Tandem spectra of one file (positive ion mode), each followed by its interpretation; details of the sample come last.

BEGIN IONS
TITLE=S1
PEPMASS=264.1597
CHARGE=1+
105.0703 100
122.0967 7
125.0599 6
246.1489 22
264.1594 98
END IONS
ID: The ion is C15H22NO3+. Confidence 0.99. tR 3.4 min.
Fragment ions: m/z 105.0703 C8H9+; m/z 122.0967 C8H12N+; m/z 125.0599 C7H9O2+; m/z 246.1489 C15H20NO2+; m/z 264.1594 C15H22NO3+ precursor

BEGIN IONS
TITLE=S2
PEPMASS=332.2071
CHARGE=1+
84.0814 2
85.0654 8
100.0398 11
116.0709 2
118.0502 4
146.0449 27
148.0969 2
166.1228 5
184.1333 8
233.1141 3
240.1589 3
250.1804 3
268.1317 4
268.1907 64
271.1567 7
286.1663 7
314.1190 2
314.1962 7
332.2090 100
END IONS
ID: C16H30NO6+; most likely C16H29NO6 as [M+H]+. No structure assigned. Confidence 0.97. tR 3.4 min.
Fragment ions: m/z 85.0654 C5H9O+; m/z 100.0398 C4H6NO2+; m/z 118.0502 C4H8NO3+; m/z 146.0449 C5H8NO4+; m/z 166.1228 C10H16NO+; m/z 184.1333 C10H18NO2+; m/z 240.1589 C13H22NO3+; m/z 250.1804 C15H24NO2+; m/z 268.1907 C15H26NO3+; m/z 286.1663 C14H24NO5+; m/z 314.1962 C16H28NO5+; m/z 332.2090 C16H30NO6+ precursor

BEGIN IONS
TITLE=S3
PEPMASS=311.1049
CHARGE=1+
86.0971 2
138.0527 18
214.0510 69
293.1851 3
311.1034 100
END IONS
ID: C12H20N2NaO4S+; most likely C12H20N2O4S as [M+Na]+. No structure assigned. Class: Carboxylic acids and derivatives. Confidence 0.99. tR 3.4 min.
Chance of each structure for C12H20N2O4S [M+Na]+: CSCCC(NC(C)=O)C(=O)N1CCCC1C(=O)O (in silico): 0.17; not listed: 0.83
Fragment ions: m/z 138.0527 C5H9NNaO2+; m/z 214.0510 C7H13NNaO3S+; m/z 311.1034 C12H20N2NaO4S+ precursor

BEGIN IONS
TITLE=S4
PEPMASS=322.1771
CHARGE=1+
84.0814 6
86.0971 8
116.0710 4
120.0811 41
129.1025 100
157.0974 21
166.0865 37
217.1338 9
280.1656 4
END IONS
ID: C16H24N3O4+; most likely C16H23N3O4 as [M+H]+. No structure assigned. Confidence 0.99. tR 3.5 min.
Fragment ions: m/z 84.0814 C5H10N+; m/z 86.0971 C5H12N+; m/z 120.0811 C8H10N+; m/z 129.1025 C6H13N2O+; m/z 157.0974 C7H13N2O2+; m/z 166.0865 C9H12NO2+; m/z 217.1338 C13H17N2O+

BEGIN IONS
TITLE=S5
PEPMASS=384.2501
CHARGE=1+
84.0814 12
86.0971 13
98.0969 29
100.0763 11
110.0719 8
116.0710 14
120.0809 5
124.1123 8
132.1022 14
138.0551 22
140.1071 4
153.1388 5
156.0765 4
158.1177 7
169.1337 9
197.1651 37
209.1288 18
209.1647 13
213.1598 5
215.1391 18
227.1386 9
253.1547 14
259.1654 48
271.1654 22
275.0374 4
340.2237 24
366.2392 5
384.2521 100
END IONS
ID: Best ion formula, uncertain: C19H34N3O5+. Confidence 0.77. tR 3.5 min.
Fragment ions: m/z 84.0814 C5H10N+; m/z 86.0971 C5H12N+; m/z 98.0969 C6H12N+; m/z 100.0763 C5H10NO+; m/z 110.0719 C5H8N3+; m/z 116.0710 C5H10NO2+; m/z 120.0809 C8H10N+; m/z 124.1123 C8H14N+; m/z 132.1022 C6H14NO2+; m/z 138.0551 C7H8NO2+; m/z 140.1071 C8H14NO+; m/z 153.1388 C9H17N2+; m/z 156.0765 C6H10N3O2+; m/z 158.1177 C8H16NO2+; m/z 169.1337 C9H17N2O+; m/z 197.1651 C11H21N2O+; m/z 209.1288 C11H17N2O2+; m/z 209.1647 C12H21N2O+; m/z 213.1598 C11H21N2O2+; m/z 215.1391 C10H19N2O3+; m/z 227.1386 C11H19N2O3+; m/z 253.1547 C13H21N2O3+; m/z 259.1654 C12H23N2O4+; m/z 271.1654 C13H23N2O4+; m/z 340.2237 C17H30N3O4+; m/z 366.2392 C19H32N3O4+; m/z 384.2521 C19H34N3O5+ precursor

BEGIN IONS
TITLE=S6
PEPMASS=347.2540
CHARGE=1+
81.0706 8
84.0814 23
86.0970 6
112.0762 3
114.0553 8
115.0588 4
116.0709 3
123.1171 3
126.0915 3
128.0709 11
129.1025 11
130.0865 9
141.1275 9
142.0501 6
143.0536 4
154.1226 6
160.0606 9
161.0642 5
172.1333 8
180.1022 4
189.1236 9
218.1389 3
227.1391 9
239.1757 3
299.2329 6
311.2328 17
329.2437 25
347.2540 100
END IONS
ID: Best ion formula, uncertain: C17H35N2O5+. Confidence 0.67. tR 3.5 min.
Chance of each structure for C17H34N2O5 [M+H]+: N(2)-acetyl-N(6)-(1,4-dihydroxynonan-3-yl)-lysine, CCCCCC(O)C(CCO)NCCCCC(NC(C)=O)C(=O)O: 0.48; not listed: 0.52
Fragment ions: m/z 81.0706 C6H9+; m/z 84.0814 C5H10N+; m/z 86.0970 C5H12N+; m/z 112.0762 C6H10NO+; m/z 114.0553 C5H8NO2+; m/z 116.0709 C5H10NO2+; m/z 123.1171 C9H15+; m/z 126.0915 C7H12NO+; m/z 128.0709 C6H10NO2+; m/z 129.1025 C6H13N2O+; m/z 130.0865 C6H12NO2+; m/z 141.1275 C9H17O+; m/z 142.0501 C6H8NO3+; m/z 154.1226 C9H16NO+; m/z 160.0606 C6H10NO4+; m/z 172.1333 C9H18NO2+; m/z 180.1022 C10H14NO2+; m/z 189.1236 C8H17N2O3+; m/z 218.1389 C10H20NO4+; m/z 299.2329 C16H31N2O3+; m/z 311.2328 C17H31N2O3+; m/z 329.2437 C17H33N2O4+; m/z 347.2540 C17H35N2O5+ precursor

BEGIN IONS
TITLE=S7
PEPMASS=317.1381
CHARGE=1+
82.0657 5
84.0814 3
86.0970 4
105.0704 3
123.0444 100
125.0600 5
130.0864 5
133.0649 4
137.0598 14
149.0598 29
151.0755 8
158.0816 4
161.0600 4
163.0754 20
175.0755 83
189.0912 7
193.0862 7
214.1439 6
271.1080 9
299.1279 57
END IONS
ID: The ion is C18H21O5+. Confidence 1.00. tR 3.6 min.
Fragment ions: m/z 123.0444 C7H7O2+; m/z 125.0600 C7H9O2+; m/z 137.0598 C8H9O2+; m/z 149.0598 C9H9O2+; m/z 151.0755 C9H11O2+; m/z 161.0600 C10H9O2+; m/z 163.0754 C10H11O2+; m/z 175.0755 C11H11O2+; m/z 189.0912 C12H13O2+; m/z 193.0862 C11H13O3+; m/z 299.1279 C18H19O4+

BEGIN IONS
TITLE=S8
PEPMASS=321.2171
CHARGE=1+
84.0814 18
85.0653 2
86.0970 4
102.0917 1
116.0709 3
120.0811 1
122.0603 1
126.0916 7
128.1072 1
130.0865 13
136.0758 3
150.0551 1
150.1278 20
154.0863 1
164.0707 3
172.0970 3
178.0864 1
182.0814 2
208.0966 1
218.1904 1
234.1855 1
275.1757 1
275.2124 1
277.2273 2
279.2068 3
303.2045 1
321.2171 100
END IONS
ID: C18H29N2O3+; most likely C18H28N2O3 as [M+H]+. No structure assigned. Class: Carboxylic acids and derivatives. Confidence 0.97. tR 3.7 min.
Fragment ions: m/z 84.0814 C5H10N+; m/z 85.0653 C5H9O+; m/z 86.0970 C5H12N+; m/z 102.0917 C5H12NO+; m/z 116.0709 C5H10NO2+; m/z 120.0811 C8H10N+; m/z 122.0603 C7H8NO+; m/z 126.0916 C7H12NO+; m/z 128.1072 C7H14NO+; m/z 130.0865 C6H12NO2+; m/z 136.0758 C8H10NO+; m/z 150.0551 C8H8NO2+; m/z 150.1278 C10H16N+; m/z 154.0863 C8H12NO2+; m/z 164.0707 C9H10NO2+; m/z 172.0970 C8H14NO3+; m/z 178.0864 C10H12NO2+; m/z 182.0814 C9H12NO3+; m/z 208.0966 C11H14NO3+; m/z 218.1904 C15H24N+; m/z 234.1855 C15H24NO+; m/z 275.2124 C17H27N2O+; m/z 277.2273 C17H29N2O+; m/z 279.2068 C16H27N2O2+; m/z 321.2171 C18H29N2O3+ precursor

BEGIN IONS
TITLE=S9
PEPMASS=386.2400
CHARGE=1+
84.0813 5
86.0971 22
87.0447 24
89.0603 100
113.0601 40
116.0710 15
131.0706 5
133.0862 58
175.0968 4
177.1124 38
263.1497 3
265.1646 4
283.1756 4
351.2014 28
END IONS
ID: The ion is C16H36NO9+. Confidence 0.99. tR 3.7 min.
Fragment ions: m/z 87.0447 C4H7O2+; m/z 89.0603 C4H9O2+; m/z 113.0601 C6H9O2+; m/z 131.0706 C6H11O3+; m/z 133.0862 C6H13O3+; m/z 177.1124 C8H17O4+; m/z 283.1756 C12H27O7+; m/z 351.2014 C16H31O8+

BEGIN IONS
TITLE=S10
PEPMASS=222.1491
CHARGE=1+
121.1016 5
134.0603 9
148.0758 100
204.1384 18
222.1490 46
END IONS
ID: The ion is C13H20NO2+. Confidence 0.99. tR 3.7 min.
Fragment ions: m/z 121.1016 C9H13+; m/z 134.0603 C8H8NO+; m/z 148.0758 C9H10NO+; m/z 204.1384 C13H18NO+; m/z 222.1490 C13H20NO2+ precursor

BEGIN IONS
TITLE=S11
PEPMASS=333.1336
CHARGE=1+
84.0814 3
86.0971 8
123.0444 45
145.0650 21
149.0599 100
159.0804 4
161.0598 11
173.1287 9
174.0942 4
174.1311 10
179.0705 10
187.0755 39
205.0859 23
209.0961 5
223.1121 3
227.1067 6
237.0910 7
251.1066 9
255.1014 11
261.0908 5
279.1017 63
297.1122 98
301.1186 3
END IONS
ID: The ion is C18H21O6+. Confidence 1.00. tR 3.8 min.
Fragment ions: m/z 123.0444 C7H7O2+; m/z 145.0650 C10H9O+; m/z 149.0599 C9H9O2+; m/z 161.0598 C10H9O2+; m/z 179.0705 C10H11O3+; m/z 187.0755 C12H11O2+; m/z 205.0859 C12H13O3+; m/z 209.0961 C15H13O+; m/z 227.1067 C15H15O2+; m/z 237.0910 C16H13O2+; m/z 251.1066 C17H15O2+; m/z 255.1014 C16H15O3+; m/z 261.0908 C18H13O2+; m/z 279.1017 C18H15O3+; m/z 297.1122 C18H17O4+

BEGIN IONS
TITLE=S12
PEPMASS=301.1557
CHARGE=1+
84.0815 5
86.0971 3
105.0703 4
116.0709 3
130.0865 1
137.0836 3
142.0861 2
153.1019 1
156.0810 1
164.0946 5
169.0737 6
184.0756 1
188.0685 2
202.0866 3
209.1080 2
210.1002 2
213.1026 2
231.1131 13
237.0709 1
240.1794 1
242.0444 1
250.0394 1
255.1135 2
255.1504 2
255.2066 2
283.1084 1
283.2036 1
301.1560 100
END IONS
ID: The ion is C17H21N2O3+. Confidence 0.98. tR 3.8 min.
Fragment ions: m/z 84.0815 C5H10N+; m/z 86.0971 C5H12N+; m/z 105.0703 C8H9+; m/z 116.0709 C5H10NO2+; m/z 130.0865 C6H12NO2+; m/z 137.0836 C8H11NO+•; m/z 142.0861 C7H12NO2+; m/z 153.1019 C8H13N2O+; m/z 156.0810 C11H10N+; m/z 164.0946 C9H12N2O+•; m/z 169.0737 C8H11NO3+•; m/z 184.0756 C12H10NO+; m/z 202.0866 C12H12NO2+; m/z 209.1080 C14H13N2+; m/z 210.1002 C10H14N2O3+•; m/z 213.1026 C13H13N2O+; m/z 231.1131 C13H15N2O2+; m/z 255.1135 C15H15N2O2+; m/z 255.1504 C16H19N2O+; m/z 301.1560 C17H21N2O3+ precursor

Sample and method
Organism: Mus musculus
MS platform: Q Exactive
Study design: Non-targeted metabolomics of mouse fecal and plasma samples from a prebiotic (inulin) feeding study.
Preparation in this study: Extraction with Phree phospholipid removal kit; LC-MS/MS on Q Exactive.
Extract: Phree phospholipid removal kit
Material: feces
Treatment: inulin prebiotic
Data set: Plasma and Fecal Samples
Accession: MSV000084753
